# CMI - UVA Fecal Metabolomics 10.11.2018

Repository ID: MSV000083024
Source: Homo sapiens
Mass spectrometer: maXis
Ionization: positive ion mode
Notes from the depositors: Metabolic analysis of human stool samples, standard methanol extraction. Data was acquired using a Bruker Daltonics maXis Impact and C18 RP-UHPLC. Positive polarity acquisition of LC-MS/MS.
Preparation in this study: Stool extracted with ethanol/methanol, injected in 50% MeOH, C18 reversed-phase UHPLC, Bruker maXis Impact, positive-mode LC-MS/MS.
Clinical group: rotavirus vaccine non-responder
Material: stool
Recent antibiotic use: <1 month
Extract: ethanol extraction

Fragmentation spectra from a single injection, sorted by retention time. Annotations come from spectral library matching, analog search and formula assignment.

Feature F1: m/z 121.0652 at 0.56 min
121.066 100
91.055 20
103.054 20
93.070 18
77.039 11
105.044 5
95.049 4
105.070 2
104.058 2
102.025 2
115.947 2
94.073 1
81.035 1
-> Composition C8H9O+; not identified further.
Peak assignments: m/z 77.039 C6H5+ (loss of C2H4O) | m/z 91.055 C7H7+ (loss of CH2O) | m/z 93.070 C7H9+ (loss of CO) | m/z 95.049 C6H7O+ (loss of C2H2) | m/z 103.054 C8H7+ (loss of H2O) | m/z 121.066 precursor

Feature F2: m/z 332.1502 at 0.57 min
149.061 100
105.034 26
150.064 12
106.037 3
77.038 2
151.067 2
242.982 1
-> Best structure, with high confidence: Diethylene glycol dibenzoate, O=C(OCCOCCOC(=O)c1ccccc1)c1ccccc1 (C18H18O5, [M+NH4]+). Class: Benzene and substituted derivatives.
Peak assignments: m/z 105.034 C7H5O+ benzoyl | m/z 149.061 C9H9O2+ (piece *CCOC(=O)c1ccccc1)
Chance of each structure for C18H18O5 [M+NH4]+: Diethylene glycol dibenzoate, O=C(OCCOCCOC(=O)c1ccccc1)c1ccccc1 (97%) | other (3%)

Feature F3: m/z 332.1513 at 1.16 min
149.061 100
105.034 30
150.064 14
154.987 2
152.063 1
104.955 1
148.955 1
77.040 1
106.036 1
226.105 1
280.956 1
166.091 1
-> Best structure, with high confidence: Diethylene glycol dibenzoate, O=C(OCCOCCOC(=O)c1ccccc1)c1ccccc1 (C18H18O5, [M+NH4]+). Class: Benzene and substituted derivatives.
Peak assignments: m/z 105.034 C7H5O+ benzoyl | m/z 149.061 C9H9O2+ (piece *CCOC(=O)c1ccccc1)
Chance of each structure for C18H18O5 [M+NH4]+: Diethylene glycol dibenzoate, O=C(OCCOCCOC(=O)c1ccccc1)c1ccccc1 (97%) | other (3%)

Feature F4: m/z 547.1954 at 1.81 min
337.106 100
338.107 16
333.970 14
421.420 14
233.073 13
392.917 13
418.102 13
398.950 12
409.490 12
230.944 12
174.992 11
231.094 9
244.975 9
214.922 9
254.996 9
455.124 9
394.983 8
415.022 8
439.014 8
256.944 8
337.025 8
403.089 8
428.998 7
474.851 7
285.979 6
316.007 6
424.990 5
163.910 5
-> Not annotated.

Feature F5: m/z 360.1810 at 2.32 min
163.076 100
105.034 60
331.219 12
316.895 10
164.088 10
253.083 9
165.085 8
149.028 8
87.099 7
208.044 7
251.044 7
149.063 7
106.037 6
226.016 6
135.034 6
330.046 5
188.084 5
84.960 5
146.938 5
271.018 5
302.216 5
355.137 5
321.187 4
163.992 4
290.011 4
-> Composition C20H26NO5+; not identified further.
Peak assignments: m/z 105.034 C7H5O+ | m/z 163.076 C10H11O2+ (loss of C10H15NO3)

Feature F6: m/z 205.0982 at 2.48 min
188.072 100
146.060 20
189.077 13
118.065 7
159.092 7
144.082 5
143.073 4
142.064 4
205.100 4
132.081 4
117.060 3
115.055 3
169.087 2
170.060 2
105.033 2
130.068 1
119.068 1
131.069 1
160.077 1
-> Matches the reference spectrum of Tryptophan. Formula C11H12N2O2, ion [M+H]+, structure c1cccc2[nH]cc(CC(N)C(=O)O)c12. Ambiguous: O=C(O)CNCc1c[nH]c2ccccc12 fits too. Belongs to Organoheterocyclic compounds / Indoles and derivatives.
Peak assignments: m/z 115.055 C9H7+ (loss of C2H6N2O2) | m/z 118.065 C8H8N+ (loss of C3H5NO2) | m/z 132.081 C9H10N+ (loss of C2H3NO2) | m/z 144.082 C10H10N+ (loss of CH3NO2) | m/z 146.060 C9H8NO+ (loss of C2H5NO) | m/z 159.092 C10H11N2+ (loss of CH2O2) | m/z 160.077 C10H10NO+ (loss of CH3NO) | m/z 170.060 C11H8NO+ (loss of H2O + NH3) | m/z 188.072 C11H10NO2+ (loss of NH3) | m/z 205.100 precursor

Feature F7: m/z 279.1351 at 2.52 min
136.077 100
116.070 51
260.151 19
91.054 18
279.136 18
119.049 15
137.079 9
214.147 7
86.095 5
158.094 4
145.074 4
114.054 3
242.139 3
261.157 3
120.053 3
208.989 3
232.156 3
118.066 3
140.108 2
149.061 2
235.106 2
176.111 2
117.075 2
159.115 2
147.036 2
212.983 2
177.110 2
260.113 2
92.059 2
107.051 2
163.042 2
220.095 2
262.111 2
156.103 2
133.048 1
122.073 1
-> [M+H]+ of C14H18N2O4. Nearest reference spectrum tyrosyl-proline, NC(Cc1ccc(O)cc1)C(=O)N1CCCC1C(=O)O; the fit is partial, so an isomer is as likely.
Peak assignments: m/z 91.054 C7H7+ (loss of C7H12N2O4) | m/z 116.070 C5H10NO2+ (loss of C9H9NO2) | m/z 119.049 C8H7O+ (loss of C6H12N2O3) | m/z 136.077 C8H10NO+ (loss of C6H9NO3)

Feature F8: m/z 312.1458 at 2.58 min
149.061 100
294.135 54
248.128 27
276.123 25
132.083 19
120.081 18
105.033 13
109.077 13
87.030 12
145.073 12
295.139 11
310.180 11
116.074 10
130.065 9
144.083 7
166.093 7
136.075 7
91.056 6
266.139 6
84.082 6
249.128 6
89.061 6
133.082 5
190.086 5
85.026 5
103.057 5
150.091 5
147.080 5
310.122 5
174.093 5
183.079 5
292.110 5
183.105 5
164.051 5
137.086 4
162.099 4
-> Likely formula C15H21NO6 ([M+H]+, ion C15H22NO6+).
Peak assignments: m/z 84.082 C5H10N+ | m/z 89.061 C4H9O2+ | m/z 105.033 C7H5O+ | m/z 120.081 C8H10N+ (loss of C7H12O6) | m/z 130.065 C9H8N+ (loss of C6H14O6) | m/z 136.075 C8H10NO+ (loss of C7H12O5) | m/z 149.061 C9H9O2+ (loss of C6H13NO4) | m/z 150.091 C9H12NO+ (loss of C6H10O5) | m/z 190.086 C11H12NO2+ (loss of C4H10O4) | m/z 248.128 C14H18NO3+ (loss of CH2O2 + H2O) | m/z 266.139 C14H20NO4+ (loss of CH2O2) | m/z 276.123 C15H18NO4+ (loss of 2 H2O) | m/z 294.135 C15H20NO5+ (loss of H2O)

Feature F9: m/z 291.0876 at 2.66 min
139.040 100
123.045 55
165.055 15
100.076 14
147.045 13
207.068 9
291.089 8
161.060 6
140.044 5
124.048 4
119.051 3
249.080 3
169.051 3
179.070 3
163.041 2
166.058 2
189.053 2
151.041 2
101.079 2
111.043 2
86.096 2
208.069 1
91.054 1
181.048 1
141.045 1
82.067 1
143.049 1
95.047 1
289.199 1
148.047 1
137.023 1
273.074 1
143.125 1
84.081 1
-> Putatively epicatechin (C15H14O6, [M+H]+): C1(O)Cc2c(O)cc(O)cc2OC1c1ccc(O)c(O)c1 The isomer 3`,4,4`,5,7-Pentahydroxyflavan (Oc1cc(O)c2c(c1)OC(c1ccc(O)c(O)c1)CC2O) fits about as well.
Peak assignments: m/z 123.045 C7H7O2+ (loss of C8H8O4) | m/z 139.040 C7H7O3+ (loss of C8H8O3) | m/z 143.049 C10H7O+ (loss of C5H8O5) | m/z 147.045 C9H7O2+ (loss of C6H8O4) | m/z 161.060 C10H9O2+ (loss of C5H6O4) | m/z 165.055 C9H9O3+ (loss of C6H6O3) | m/z 169.051 C8H9O4+ (loss of C7H6O2) | m/z 179.070 C10H11O3+ (loss of C5H4O3) | m/z 291.089 precursor

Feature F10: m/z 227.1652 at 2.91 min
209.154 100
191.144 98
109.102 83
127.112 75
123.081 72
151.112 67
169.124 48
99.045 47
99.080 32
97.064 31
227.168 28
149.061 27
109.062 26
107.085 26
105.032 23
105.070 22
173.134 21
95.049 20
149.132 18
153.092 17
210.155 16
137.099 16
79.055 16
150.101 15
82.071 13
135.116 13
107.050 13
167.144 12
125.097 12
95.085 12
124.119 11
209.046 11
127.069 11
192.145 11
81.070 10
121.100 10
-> Composition C13H23O3+; not identified further.
Peak assignments: m/z 79.055 C6H7+ (loss of C7H16O3) | m/z 81.070 C6H9+ (loss of C7H14O3) | m/z 95.049 C6H7O+ (loss of C7H16O2) | m/z 95.085 C7H11+ (loss of C6H12O3) | m/z 97.064 C6H9O+ (loss of C7H14O2) | m/z 99.045 C5H7O2+ (loss of C8H16O) | m/z 99.080 C6H11O+ (loss of C7H12O2) | m/z 105.070 C8H9+ (loss of C5H14O3) | m/z 107.050 C7H7O+ (loss of C6H16O2) | m/z 107.085 C8H11+ (loss of C5H12O3) | m/z 109.102 C8H13+ (loss of C5H10O3) | m/z 123.081 C8H11O+ (loss of C5H12O2) | m/z 125.097 C8H13O+ (loss of C5H10O2) | m/z 127.112 C8H15O+ (loss of C5H8O2) | m/z 135.116 C10H15+ (loss of C3H8O3) | m/z 151.112 C10H15O+ (loss of C3H8O2) | m/z 153.092 C9H13O2+ (loss of C4H10O) | m/z 167.144 C11H19O+ (loss of C2H4O2) | m/z 169.124 C10H17O2+ (loss of C3H6O) | m/z 173.134 C13H17+ (loss of 3 H2O) | m/z 191.144 C13H19O+ (loss of 2 H2O) | m/z 209.154 C13H21O2+ (loss of H2O) | m/z 227.168 precursor

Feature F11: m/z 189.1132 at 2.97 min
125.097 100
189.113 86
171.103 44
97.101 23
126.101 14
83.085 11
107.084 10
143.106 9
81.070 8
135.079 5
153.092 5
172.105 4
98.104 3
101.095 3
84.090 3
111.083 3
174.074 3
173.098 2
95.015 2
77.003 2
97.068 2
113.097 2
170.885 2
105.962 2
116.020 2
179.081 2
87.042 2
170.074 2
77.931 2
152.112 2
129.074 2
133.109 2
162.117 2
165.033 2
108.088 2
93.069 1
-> C9H16O4, seen as [M+H]+. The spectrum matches Azelaic acid, O=C(O)CCCCCCCC(=O)O (MSI level 2).
Peak assignments: m/z 83.085 C6H11+ (loss of C3H6O4) | m/z 97.101 C7H13+ (loss of C2H4O4) | m/z 125.097 C8H13O+ (loss of CH2O2 + H2O) | m/z 153.092 C9H13O2+ (loss of 2 H2O) | m/z 171.103 C9H15O3+ (loss of H2O) | m/z 189.113 precursor

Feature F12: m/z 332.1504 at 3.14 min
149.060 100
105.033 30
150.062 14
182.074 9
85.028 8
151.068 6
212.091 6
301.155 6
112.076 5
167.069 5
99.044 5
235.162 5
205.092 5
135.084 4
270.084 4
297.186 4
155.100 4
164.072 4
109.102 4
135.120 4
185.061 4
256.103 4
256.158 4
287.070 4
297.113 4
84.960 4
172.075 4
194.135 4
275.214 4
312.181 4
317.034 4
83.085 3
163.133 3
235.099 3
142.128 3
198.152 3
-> Composition C18H22NO5+; not identified further.
Peak assignments: m/z 85.028 C4H5O2+ | m/z 99.044 C5H7O2+ | m/z 105.033 C7H5O+ | m/z 112.076 C6H10NO+ | m/z 149.060 C9H9O2+ (loss of C9H13NO3) | m/z 164.072 C9H10NO2+ (loss of C9H12O3)

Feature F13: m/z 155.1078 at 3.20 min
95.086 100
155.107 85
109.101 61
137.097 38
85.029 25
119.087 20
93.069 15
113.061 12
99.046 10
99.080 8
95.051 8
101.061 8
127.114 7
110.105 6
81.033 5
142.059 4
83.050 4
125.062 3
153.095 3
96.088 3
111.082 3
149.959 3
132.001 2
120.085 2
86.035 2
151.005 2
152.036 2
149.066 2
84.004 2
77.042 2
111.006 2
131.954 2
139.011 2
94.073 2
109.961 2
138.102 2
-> Composition C9H15O2+; not identified further.
Peak assignments: m/z 81.033 C5H5O+ (loss of C4H10O) | m/z 85.029 C4H5O2+ (loss of C5H10) | m/z 93.069 C7H9+ (loss of C2H6O2) | m/z 95.086 C7H11+ (loss of C2H4O2) | m/z 99.080 C6H11O+ (loss of C3H4O) | m/z 101.061 C5H9O2+ (loss of C4H6) | m/z 109.101 C8H13+ (loss of CH2O2) | m/z 113.061 C6H9O2+ (loss of C3H6) | m/z 119.087 C9H11+ (loss of 2 H2O) | m/z 137.097 C9H13O+ (loss of H2O) | m/z 155.107 precursor

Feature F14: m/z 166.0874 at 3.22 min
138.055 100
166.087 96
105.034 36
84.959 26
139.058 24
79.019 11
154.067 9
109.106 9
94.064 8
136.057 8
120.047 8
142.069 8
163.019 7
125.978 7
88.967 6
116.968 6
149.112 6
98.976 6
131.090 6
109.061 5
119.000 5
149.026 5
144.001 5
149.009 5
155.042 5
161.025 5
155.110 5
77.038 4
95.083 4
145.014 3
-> Likely formula C9H11NO2 ([M+H]+, ion C9H12NO2+).
Peak assignments: m/z 77.038 C6H5+ (loss of C3H7NO2) | m/z 79.019 C5H3O+ (loss of C4H9NO) | m/z 105.034 C7H5O+ (loss of C2H7NO) | m/z 138.055 C7H8NO2+ (loss of C2H4) | m/z 166.087 precursor
Chance of each structure for C9H11NO2 [M+H]+: Ethyl 3-aminobenzoate, CCOC(=O)c1cccc(N)c1 (23%) | benzocaine, CCOC(=O)c1ccc(N)cc1 (13%) | other (64%)

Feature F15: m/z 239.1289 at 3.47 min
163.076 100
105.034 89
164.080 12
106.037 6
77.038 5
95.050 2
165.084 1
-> Likely formula C13H18O4 ([M+H]+, ion C13H19O4+). Class: Benzene and substituted derivatives.
Peak assignments: m/z 77.038 C6H5+ (loss of C7H14O4) | m/z 105.034 C7H5O+ (loss of C6H14O3) | m/z 163.076 C10H11O2+ (loss of C3H8O2)
Chance of each structure for C13H18O4 [M+H]+: 1-(2-hydroxypropoxy)propan-2-yl benzoate, CC(O)COCC(C)OC(=O)c1ccccc1 (30%) | 3-(3-hydroxypropoxy)propyl benzoate, O=C(OCCCOCCCO)c1ccccc1 (12%) | 2-(2-hydroxypropoxy)propyl benzoate, CC(O)COC(C)COC(=O)c1ccccc1 (6%) | 1-(1-hydroxypropan-2-yloxy)propan-2-yl benzoate, CC(CO)OCC(C)OC(=O)c1ccccc1 (6%) | 2-(1-hydroxypropan-2-yloxy)propyl benzoate, CC(CO)OC(C)COC(=O)c1ccccc1 (3%) | other (43%)

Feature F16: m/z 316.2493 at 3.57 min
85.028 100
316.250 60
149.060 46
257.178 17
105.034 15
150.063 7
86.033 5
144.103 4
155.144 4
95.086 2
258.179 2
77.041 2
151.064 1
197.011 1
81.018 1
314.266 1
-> [M+H]+ of CAR 10:0, C17H33NO4 (rule-based lipid annotation).
Peak assignments: m/z 85.028 C4H5O2+ | m/z 105.034 C7H5O+ | m/z 144.103 C7H14NO2+ (loss of C10H20O2) | m/z 149.060 C9H9O2+ (loss of C8H25NO2) | m/z 155.144 C10H19O+ (loss of C7H15NO3) | m/z 257.178 C14H25O4+ (loss of C3H9N) | m/z 316.250 precursor

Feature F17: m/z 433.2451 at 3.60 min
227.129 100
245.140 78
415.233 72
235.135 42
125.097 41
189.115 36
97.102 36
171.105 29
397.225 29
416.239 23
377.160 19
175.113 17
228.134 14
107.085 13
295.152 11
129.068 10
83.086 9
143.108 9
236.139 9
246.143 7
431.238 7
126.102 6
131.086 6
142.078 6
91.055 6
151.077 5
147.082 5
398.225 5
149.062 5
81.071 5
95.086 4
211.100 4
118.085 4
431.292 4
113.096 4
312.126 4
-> Best ion formula, uncertain: C21H37O9+.
Peak assignments: m/z 81.071 C6H9+ | m/z 83.086 C6H11+ | m/z 91.055 C7H7+ | m/z 95.086 C7H11+ | m/z 97.102 C7H13+ | m/z 125.097 C8H13O+ | m/z 131.086 C10H11+ | m/z 143.108 C8H15O2+ | m/z 147.082 C10H11O+ | m/z 175.113 C12H15O+ | m/z 227.129 C12H19O4+ | m/z 235.135 C14H19O3+ (loss of C7H18O6) | m/z 245.140 C12H21O5+ (loss of C9H16O4) | m/z 397.225 C21H33O7+ (loss of 2 H2O) | m/z 415.233 C21H35O8+ (loss of H2O)

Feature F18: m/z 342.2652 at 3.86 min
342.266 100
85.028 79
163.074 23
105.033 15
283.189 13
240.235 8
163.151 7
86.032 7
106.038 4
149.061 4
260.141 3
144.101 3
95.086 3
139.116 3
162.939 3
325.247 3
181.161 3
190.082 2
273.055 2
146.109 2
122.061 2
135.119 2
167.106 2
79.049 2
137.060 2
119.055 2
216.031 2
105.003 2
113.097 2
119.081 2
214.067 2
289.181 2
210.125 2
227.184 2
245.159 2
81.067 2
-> CAR 12:1, C19H35NO4, [M+H]+; acylcarnitine by its class-specific fragments.
Peak assignments: m/z 85.028 C4H5O2+ | m/z 105.033 C7H5O+ | m/z 149.061 C9H9O2+ (loss of C10H27NO2) | m/z 342.266 precursor
